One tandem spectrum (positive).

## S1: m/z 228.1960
55.055|272 C4H7+ loss of C9H19NO2;
67.055|292 C5H7+ loss of C8H19NO2;
69.070|270 C5H9+ loss of C8H17NO2;
81.070|599 C6H9+ loss of C7H17NO2;
83.086|808 C6H11+ loss of C7H15NO2;
90.977|760;
91.980|325;
92.981|175;
93.070|228 C7H9+ loss of C6H17NO2;
95.086|1000 C7H11+ loss of C6H15NO2;
99.080|243 C6H11O+ loss of C7H15NO;
100.112|872;
101.116|167;
109.101|664 C8H13+ loss of C5H13NO2;
119.086|299 C9H11+ loss of C4H15NO2;
133.102|394 C10H13+ loss of C3H13NO2;
147.117|171 C11H15+ loss of C2H11NO2;
149.133|199 C11H17+ loss of C2H9NO2;
175.148|699 C13H19+ loss of 2 H2O + NH3;
193.160|230 C13H21O+ loss of H2O + NH3;
214.937|153;
228.196|161 precursor
Result: The ion is C13H26NO2+. Confidence 1.00. RT = 286 s

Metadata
Species: Mus musculus
Instrument: Q Exactive
This injection: treatment: mono-colonized with Neisseria mucosa; material: feces
Dataset: Mono-Colonized GF Reporter Mice
MassIVE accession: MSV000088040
